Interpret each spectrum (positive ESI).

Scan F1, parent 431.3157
85.0646 <9> C5H9O+
107.0853 <8> C8H11+
109.1009 <7> C8H13+
113.0594 <7> C6H9O2+
121.1009 <12> C9H13+
145.1008 <7> C11H13+
147.1165 <10> C11H15+
157.1007 <17> C12H13+
159.1163 <10> C12H15+
170.1170 <9>
175.1114 <6> C12H15O+
182.1171 <8>
214.1068 <32>
253.1944 <54> C19H25+
254.1979 <7>
270.1928 <6>
271.2049 <100> C19H27O+
272.2084 <13>
355.2611 <9> C24H35O2+
412.2838 <17>
413.3028 <32> C27H41O3+
431.3136 <12> precursor
Which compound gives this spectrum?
Ion C27H43O4+, likely [M+H]+ of C27H42O4; structure open. It comes off at 401 s.

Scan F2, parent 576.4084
57.0701 <62> C4H9+
67.0542 <19> C5H7+
69.0698 <10> C5H9+
71.0854 <16> C5H11+
81.0697 <27> C6H9+
83.0854 <10> C6H11+
85.1010 <9> C6H13+
87.0439 <14> C4H7O2+
89.0595 <100> C4H9O2+
95.0853 <26> C7H11+
109.1009 <11> C8H13+
119.0853 <8> C9H11+
121.0645 <28> C8H9O+
133.0856 <68> C6H13O3+
147.0801 <12> C10H11O+
165.0906 <21> C10H13O2+
177.1121 <19> C8H17O4+
233.1894 <25> C16H25O+
277.2155 <37> C18H29O2+
299.2002 <17> C20H27O2+
447.2579 <11> C22H39O9+
559.3831 <18> C30H55O9+
Identity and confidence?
Ion formula C30H58NO9+; adduct and structure open. It comes off at 402 s.

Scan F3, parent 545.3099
67.0542 <17> C5H7+
69.0698 <15> C5H9+
81.0697 <13> C6H9+
95.0489 <39> C6H7O+
95.0853 <19> C7H11+
103.0386 <13> C4H7O3+
105.0696 <13> C8H9+
107.0489 <28> C7H7O+
107.0853 <16> C8H11+
109.1009 <17> C8H13+
113.0595 <19> C6H9O2+
119.0853 <22> C9H11+
133.1009 <13> C10H13+
135.1168 <15> C10H15+
137.0594 <39> C8H9O2+
147.1164 <84> C11H15+
159.1166 <15> C12H15+
161.1319 <17> C12H17+
184.0729 <52> C9H12O4+•
299.1996 <100> C20H27O2+
423.2880 <60> C28H39O3+
527.2975 <24> C31H43O7+
Which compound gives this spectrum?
Precursor ion composition C31H45O8+; no structure assigned. It comes off at 403 s.

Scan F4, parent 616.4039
67.0542 <5> C5H7+
81.0698 <10> C6H9+
82.0649 <8> C5H8N+
83.0853 <6> C6H11+
85.0280 <5> C4H5O2+
93.0695 <6> C7H9+
94.0649 <14> C6H8N+
95.0490 <4> C6H7O+
95.0852 <7> C7H11+
108.0806 <4>
109.1011 <5> C8H13+
120.0804 <6> C8H10N+
126.0910 <20> C7H12NO+
138.0910 <100> C8H12NO+
156.1016 <20> C8H14NO2+
280.2626 <10> C18H34NO+
372.3249 <7> C25H42NO+
388.3199 <19> C25H42NO2+
400.3195 <10>
418.3301 <17> C26H44NO3+
436.3406 <39> C26H46NO4+
437.3450 <6>
Identity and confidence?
Ion formula C32H58NO10+; adduct and structure open. It comes off at 404 s.

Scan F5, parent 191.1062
57.0337 <2> C3H5O+
95.0490 <2>
107.0488 <9> C7H7O+
117.0692 <1>
119.0852 <1>
135.0801 <50> C9H11O+
136.0836 <2>
139.9819 <1>
145.0643 <1>
145.1006 <2>
147.0800 <4> C10H11O+
149.0232 <2>
149.0957 <2>
151.0382 <1>
163.0752 <1>
165.0906 <1>
167.9766 <1>
173.0954 <2>
174.0545 <14>
191.1059 <100> precursor
Identity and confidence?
Ion formula C12H15O2+; adduct and structure open. It comes off at 404 s.

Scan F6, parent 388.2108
69.0699 <8> C5H9+
81.0698 <9> C6H9+
93.0697 <10> C7H9+
95.0854 <21> C7H11+
105.0335 <9> C7H5O+
107.0853 <10> C8H11+
109.1010 <10> C8H13+
119.0852 <9> C9H11+
128.0705 <9> C6H10NO2+
163.0752 <20> C10H11O2+
170.1173 <27> C9H16NO2+
171.1198 <16>
173.1322 <20> C13H17+
174.1356 <13>
196.1322 <10> C11H18NO2+
197.1357 <11>
214.1069 <100> C10H16NO4+
215.1103 <39>
342.2062 <22> C21H28NO3+
369.2604 <34>
370.2696 <9>
388.2108 <34> precursor
Which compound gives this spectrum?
Ion formula C22H30NO5+; adduct and structure open. It comes off at 405 s.

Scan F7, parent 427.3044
55.0544 <12> C4H7+
67.0542 <32> C5H7+
69.0334 <86> C4H5O+
69.0698 <20> C5H9+
81.0697 <43> C6H9+
83.0489 <37> C5H7O+
83.0853 <13> C6H11+
85.0282 <15> C4H5O2+
93.0697 <13> C7H9+
95.0853 <42> C7H11+
99.0438 <23> C5H7O2+
107.0853 <10> C8H11+
109.1010 <25> C8H13+
111.0438 <27> C6H7O2+
121.1010 <13> C9H13+
123.1165 <14> C9H15+
129.0543 <100> C6H9O3+
133.1009 <10> C10H13+
147.0649 <17> C6H11O4+
245.2258 <11> C18H29+
263.2363 <13> C18H31O+
409.2962 <22>
Which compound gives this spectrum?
Ion formula C24H43O6+; adduct and structure open. Likely class: Fatty Acyls. It comes off at 407 s.
Chance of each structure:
  CCCCCC=CCC=CCCCCCCCC(=O)OC(CO)C1OCC(O)C1O as [M+H]+ (9%)
  CCCCCCC(O)CC=CCCCCCCCC(=O)OC(CO)C1OCC(O)C1O as [M+H-H2O]+ (4%)
  none of these (87%)

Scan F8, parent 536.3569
75.0439 <8> C3H7O2+
101.0595 <3>
117.0907 <7> C6H13O2+
135.0801 <76> C9H11O+
136.0835 <4>
153.0879 <3>
173.0957 <17> C12H13O+
175.1112 <3>
191.1062 <4> C12H15O2+
209.1167 <100> C12H17O3+
210.1201 <7>
235.1320 <2>
251.1635 <64> C15H23O3+
252.1671 <5>
253.1427 <4>
309.2051 <14> C18H29O4+
410.1400 <2>
454.1658 <5>
Best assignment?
Ion C30H50NO7+, likely [M+NH4]+ of C30H46O7; structure open. It comes off at 410 s.

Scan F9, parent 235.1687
57.0700 <13> C4H9+
95.0852 <1> C7H11+
123.0438 <1> C7H7O2+
133.1009 <1> C10H13+
147.1164 <1> C11H15+
157.1008 <1> C12H13+
159.1163 <1> C12H15+
161.0955 <2> C11H13O+
161.1322 <1> C12H17+
174.0670 <1>
175.0750 <3>
175.1108 <1> C12H15O+
179.1062 <20> C11H15O2+
180.1095 <1>
185.0593 <2>
189.0906 <3>
189.1266 <1> C13H17O+
189.1633 <1> C14H21+
191.0698 <5>
195.0647 <2>
217.0853 <8>
235.1686 <100> precursor
Which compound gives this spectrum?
Ion C15H23O2+, likely [M+H]+ of C15H22O2; structure open. It comes off at 411 s.
Chance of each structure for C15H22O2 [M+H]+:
  3,5-Ditert-butyl-4-hydroxybenzaldehyde, CC(C)(C)c1cc(C=O)cc(C(C)(C)C)c1O (38%)
  3,5-Di-tert-butylsalicylaldehyde, CC(C)(C)c1cc(C=O)c(O)c(C(C)(C)C)c1 (19%)
  3,5-Di-tert-butylbenzoic acid, CC(C)(C)c1cc(C(=O)O)cc(C(C)(C)C)c1 (4%)
  none of these (39%)

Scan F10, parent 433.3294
85.0646 <5> C5H9O+
95.0853 <3>
107.0852 <3>
113.0594 <6> C6H9O2+
119.0852 <42> C9H11+
120.0885 <3>
121.1008 <3>
147.1165 <5> C11H15+
159.1164 <3>
161.1320 <25> C12H17+
214.1070 <3>
215.1104 <3>
255.2101 <27> C19H27+
256.2137 <4>
272.2084 <5>
273.2206 <100> C19H29O+
274.2240 <13>
357.2774 <6> C24H37O2+
414.2914 <5>
415.3201 <25> C27H43O3+
416.3228 <5>
433.3297 <13> precursor
What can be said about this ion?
Ion C27H45O4+, likely [M+H]+ of C27H44O4; structure open. It comes off at 412 s.

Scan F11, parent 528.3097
81.0697 <13> C6H9+
95.0853 <10> C7H11+
107.0489 <67> C7H7O+
107.0853 <11> C8H11+
109.1010 <14> C8H13+
119.0853 <100> C9H11+
121.0645 <15> C8H9O+
123.1166 <15> C9H15+
133.1009 <33> C10H13+
147.1165 <21> C11H15+
160.0753 <22> C10H10NO+
171.1164 <13> C13H15+
173.1321 <16> C13H17+
227.1790 <13> C17H23+
229.1944 <46> C17H25+
254.1170 <35> C16H16NO2+
255.1738 <45> C18H23O+
335.2359 <21> C24H31O+
482.3040 <26> C33H40NO2+
510.2992 <25> C34H40NO3+
511.2835 <12> C34H39O4+
528.3096 <80> precursor
Which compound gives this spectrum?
Ion formula C34H42NO4+; adduct and structure open. It comes off at 416 s.

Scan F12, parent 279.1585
55.0544 <3> C4H7+
57.0700 <14> C4H9+
67.0542 <6> C5H7+
69.0698 <3> C5H9+
71.0854 <4>
81.0697 <9> C6H9+
93.0697 <3>
95.0853 <8> C7H11+
97.1009 <4>
99.0802 <3>
107.0852 <3>
109.0646 <3>
109.1009 <4> C8H13+
121.1007 <2> C9H13+
123.1164 <3> C9H15+
140.0339 <7>
147.1164 <3>
149.0229 <100> C8H5O3+
150.0262 <5>
154.0495 <2>
193.1581 <4>
233.1894 <5>
What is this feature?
[M+H]+ of C16H22O4. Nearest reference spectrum Dibutyl phthalate, CCCCOC(=O)c1ccccc1C(=O)OCCCC; the fit is partial, so an isomer is as likely. Could also be Diisobutyl phthalate (CC(C)COC(=O)c1ccccc1C(=O)OCC(C)C). It comes off at 418 s.

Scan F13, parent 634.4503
57.0700 <15> C4H9+ from *CCCC
71.0854 <38> C5H11+ from *CCCCC
85.1009 <22> C6H13+ from *CCCCCC
87.0438 <17> C4H7O2+
89.0594 <100> C4H9O2+ from *CCOCCO
121.0645 <15> C8H9O+
130.0860 <4>
131.0700 <8> C6H11O3+
133.0856 <70> C6H13O3+ from *CCOCCOCCO
147.0801 <9> C10H11O+
149.0956 <4> C10H13O+
165.0905 <12> C10H13O2+
175.0959 <4> C8H15O4+
177.1117 <22> C8H17O4+ from *CCOCCOCCOCCO
209.1167 <5> C12H17O3+
221.1373 <4> C10H21O5+ from *CCOCCOCCOCCOCCO
247.2050 <21> C17H27O+ from *CCOc1ccc(CCCCCCCCC)cc1
291.2310 <30> C19H31O2+ from *CCOCCOc1ccc(CCCCCCCCC)cc1
335.2569 <8> C21H35O3+ from *CCOCCOCCOc1ccc(CCCCCCCCC)cc1
491.2835 <5> C24H43O10+ from *c1ccc(OCCOCCOCCOCCOCCOCCOCCOCCOCCO)cc1
617.4232 <14> C33H61O10+
634.4509 <7> precursor
Best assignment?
[M+NH4]+ of Nonoxynol-9 (C33H60O10); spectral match. CCCCCCCCCc1ccc(OCCOCCOCCOCCOCCOCCOCCOCCOCCO)cc1 Isomers are not excluded. It comes off at 424 s.

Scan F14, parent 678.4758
57.0700 <16> C4H9+
71.0854 <38> C5H11+
85.1010 <22> C6H13+
87.0439 <22> C4H7O2+
89.0595 <100> C4H9O2+
121.0645 <14> C8H9O+
130.0859 <6>
131.0700 <9> C6H11O3+
133.0856 <67> C6H13O3+
135.0801 <4>
147.0801 <9> C10H11O+
149.0957 <6> C10H13O+
163.1113 <4>
165.0906 <10> C10H13O2+
175.0961 <4> C8H15O4+
177.1118 <20> C8H17O4+
209.1167 <4> C12H17O3+
247.2050 <22> C17H27O+
291.2310 <27> C19H31O2+
335.2571 <5> C21H35O3+
661.4495 <7> C35H65O11+
678.4851 <5> precursor
Which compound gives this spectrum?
Ion formula C35H68NO11+; adduct and structure open. Likely class: Phenol ethers. It comes off at 425 s.

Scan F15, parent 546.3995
57.0700 <18> C4H9+
71.0854 <44> C5H11+
85.1010 <28> C6H13+
87.0439 <11> C4H7O2+
89.0595 <100>
107.0489 <10> C7H7O+
121.0645 <30> C8H9O+
130.0859 <5>
133.0856 <66>
147.0800 <10> C10H11O+
149.0958 <4>
165.0906 <21> C10H13O2+
177.1118 <18>
209.1166 <9> C12H17O3+
247.2050 <23> C17H27O+
255.1742 <8> C18H23O+
291.2311 <28> C19H31O2+
335.2578 <7>
403.2313 <16> C20H35O8+
529.3719 <17> C29H53O8+
530.3764 <4>
546.3954 <4> precursor
What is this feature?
Ion formula C29H56NO8+; adduct and structure open. Likely class: Benzene and substituted derivatives. It comes off at 425 s.

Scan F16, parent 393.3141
57.0701 <24> C4H9+
69.0698 <100> C5H9+
71.0854 <11> C5H11+
81.0697 <13> C6H9+
83.0853 <28> C6H11+
95.0852 <14> C7H11+
109.1010 <13> C8H13+
143.0852 <13> C11H11+
149.0231 <25>
150.0264 <14>
157.1008 <17> C12H13+
175.1115 <12> C12H15O+
182.1172 <59>
209.1320 <12> C16H17+
213.1634 <21> C16H21+
225.1633 <15> C17H21+
249.1631 <28> C19H21+
251.1785 <19> C19H23+
267.1739 <21> C19H23O+
291.2100 <12> C22H27+
375.3039 <46> C28H39+
393.3145 <88> precursor
Annotation?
Ion formula C28H41O+; adduct and structure open. It comes off at 426 s.

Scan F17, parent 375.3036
55.0544 <2> C4H7+
57.0700 <6> C4H9+
69.0698 <38> C5H9+
81.0697 <3> C6H9+
83.0853 <10> C6H11+
95.0853 <4> C7H11+
109.1010 <3> C8H13+
157.1007 <9> C12H13+
195.1163 <5> C15H15+
197.1320 <3> C15H17+
207.1160 <2> C16H15+
209.1320 <8> C16H17+
211.1476 <4> C16H19+
221.1325 <2> C17H17+
223.1476 <8> C17H19+
234.1397 <2>
235.1473 <8> C18H19+
249.1631 <28> C19H21+
250.1703 <19> C19H22+•
251.1784 <18> C19H23+
252.1824 <2>
375.3037 <100> precursor
Best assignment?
Ion formula C28H39+; adduct and structure open. It comes off at 426 s.

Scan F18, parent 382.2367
81.0697 <13> C6H9+
98.0234 <10> C4H4NO2+
120.0653 <6> C4H10NO3+
178.0860 <6> C10H12NO2+
197.1322 <6> C15H17+
199.1477 <10> C15H19+
211.1478 <6> C16H19+
227.1426 <6> C16H19O+
239.1788 <17> C18H23+
258.1480 <7> C16H20NO2+
270.1481 <11> C17H20NO2+
279.1733 <6> C20H23O+
281.1891 <8> C20H25O+
282.1481 <5> C18H20NO2+
288.1585 <6> C17H22NO3+
296.1636 <11> C19H22NO2+
302.1740 <13> C18H24NO3+
307.1686 <6> C21H23O2+
314.1740 <22> C19H24NO3+
338.2107 <16> C22H28NO2+
340.1899 <10> C21H26NO3+
382.2363 <100> precursor
Best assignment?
Ion formula C24H32NO3+; adduct and structure open. It comes off at 427 s.

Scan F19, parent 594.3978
55.0544 <3>
57.0336 <2>
57.0700 <4>
59.0493 <2>
83.0853 <2>
101.0595 <11> C5H9O2+
101.0959 <7> C6H13O+
107.0487 <2>
119.0700 <7> C5H11O3+
135.0800 <100> C9H11O+
136.0835 <5>
173.0956 <45> C12H13O+
174.0990 <3>
175.1112 <8> C12H15O+
175.1324 <5> C9H19O3+
191.1062 <10> C12H15O2+
235.1321 <6> C14H19O3+
253.1427 <13> C14H21O4+
305.1529 <2>
309.2050 <82> C18H29O4+
310.2083 <8>
Best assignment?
Ion C33H56NO8+, likely [M+NH4]+ of C33H52O8; structure open. Likely class: Benzene and substituted derivatives. It comes off at 428 s.
Chance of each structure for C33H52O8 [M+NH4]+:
  CCCCOCCOCC(O)COc1ccc(C(C)(C)c2ccc(OCC(O)COCCOCCCC)cc2)cc1 (in silico) (21%)
  none of these (79%)

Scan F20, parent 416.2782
58.0653 <11>
71.0854 <7>
89.0595 <9>
95.0852 <7> C7H11+
119.0852 <10> C9H11+
121.0646 <8>
156.1016 <31> C8H14NO2+
161.1321 <14> C12H17+
163.1476 <11> C12H19+
168.1014 <31> C9H14NO2+
182.1171 <11> C10H16NO2+
200.0913 <94> C9H14NO4+
213.1632 <8> C16H21+
214.1068 <14> C10H16NO4+
272.1566 <9>
302.2105 <8> C19H28NO2+
326.2101 <14> C21H28NO2+
344.2210 <15> C21H30NO3+
380.2576 <20> C25H34NO2+
398.2675 <100> C25H36NO3+
399.2703 <17>
416.2788 <10> precursor
What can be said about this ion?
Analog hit: a known compound | CCC(C)c1c(O)c(C(=O)C2C3C(C)CC(C)CC3C=CC2C2(C)OC2C)c(O)n1C | [M+H]+ | delta -14.0157 | -CH2. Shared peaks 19, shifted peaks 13. Ion C25H38NO4+, neutral C25H37NO4. Most simply one CH2 fewer (demethylated form or lower homolog), position undetermined. The link is tentative. It comes off at 429 s.

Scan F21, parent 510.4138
71.0491 <38> C4H7O+
81.0697 <48> C6H9+
93.0696 <40> C7H9+
95.0853 <48> C7H11+
107.0854 <52> C8H11+
109.1009 <84> C8H13+
119.0853 <28> C9H11+
121.1009 <51> C9H13+
123.1165 <40> C9H15+
125.0958 <86> C8H13O+
127.1114 <100> C8H15O+
133.1008 <40> C10H13+
135.1165 <44> C10H15+
147.1164 <38> C11H15+
149.1320 <41> C11H17+
151.1113 <47> C10H15O+
155.1062 <46> C9H15O2+
159.1165 <27> C12H15+
161.1320 <30> C12H17+
183.1375 <34> C11H19O2+
439.3564 <26> C30H47O2+
457.3674 <22> C30H49O3+
Annotation?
Ion formula C30H56NO5+; adduct and structure open. It comes off at 434 s.

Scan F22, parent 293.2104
55.0544 <20> C4H7+
57.0701 <21> C4H9+
69.0698 <100> C5H9+
81.0697 <35> C6H9+
83.0854 <22> C6H11+
93.0697 <29> C7H9+
95.0489 <24> C6H7O+
95.0853 <40> C7H11+
97.0646 <31> C6H9O+
107.0853 <25> C8H11+
109.0646 <81> C7H9O+
109.1010 <37> C8H13+
113.0230 <33> C5H5O3+
133.1009 <21> C10H13+
135.0802 <34> C9H11O+
137.0959 <22> C9H13O+
149.0958 <21> C10H13O+
207.1739 <60> C14H23O+
247.2051 <83> C17H27O+
251.1998 <21> C16H27O2+
257.0802 <49>
293.2105 <69> precursor
Annotation?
Ion formula C18H29O3+; adduct and structure open. It comes off at 436 s.

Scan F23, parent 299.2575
55.0545 <29> C4H7+
57.0701 <41> C4H9+
67.0542 <34> C5H7+
69.0698 <85> C5H9+
71.0854 <70> C5H11+
81.0697 <70> C6H9+
83.0853 <90> C6H11+
85.1010 <24> C6H13+
95.0853 <82> C7H11+
97.1010 <100> C7H13+
99.0803 <59> C6H11O+
109.1009 <57> C8H13+
111.1166 <47> C8H15+
121.1009 <26> C9H13+
123.1166 <32> C9H15+
147.1164 <20> C11H15+
149.1320 <20> C11H17+
161.1323 <20> C12H17+
245.2257 <30> C18H29+
259.0588 <29>
263.2364 <28> C18H31O+
299.2589 <70> precursor
Identity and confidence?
Ion formula C18H35O3+; adduct and structure open. It comes off at 436 s.

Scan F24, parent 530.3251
107.0489 <100> C7H7O+
119.0853 <19> C9H11+
122.0233 <11> C6H4NO2+
133.1008 <15> C10H13+
135.1166 <11> C10H15+
147.1165 <14> C11H15+
173.1321 <12> C13H17+
202.0858 <11> C12H12NO2+
216.0650 <54> C12H10NO3+
227.1788 <17> C17H23+
229.1945 <100> C17H25+
255.1737 <61> C18H23O+
311.2359 <64> C22H31O+
338.2104 <13> C22H28NO2+
362.2590 <30> C26H34O+•
444.2520 <46> C29H34NO3+
445.2394 <14>
462.2623 <23> C29H36NO4+
469.3090 <28> C33H41O2+
512.3139 <41> C34H42NO3+
513.3029 <14>
530.3246 <23> precursor
What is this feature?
Ion formula C34H44NO4+; adduct and structure open. It comes off at 437 s.

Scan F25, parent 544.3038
69.0698 <38> C5H9+
81.0698 <30> C6H9+
95.0854 <31> C7H11+
107.0489 <100> C7H7O+
107.0853 <35> C8H11+
109.1010 <34> C8H13+
119.0852 <66> C9H11+
134.0445 <55> C4H8NO4+
147.1164 <36> C11H15+
157.1005 <42> C12H13+
171.1163 <43> C13H15+
173.0956 <37> C12H13O+
173.1322 <34> C13H17+
175.1113 <32> C12H15O+
227.1787 <36> C17H23+
229.1949 <36> C17H25+
255.1741 <51> C18H23O+
498.2976 <30> C33H40NO3+
508.2838 <37> C34H38NO3+
526.2935 <91> C34H40NO4+
527.2874 <31>
544.2962 <41>
Identity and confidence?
Ion formula C34H42NO5+; adduct and structure open. It comes off at 438 s.

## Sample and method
Source: Alternaria
Instrument: Q Exactive
Material: fungal culture extract
Extract: ethyl acetate
Time: 3 weeks
Method: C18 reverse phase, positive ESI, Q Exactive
Project: Chemical and Genetic Fungal Diversity
MassIVE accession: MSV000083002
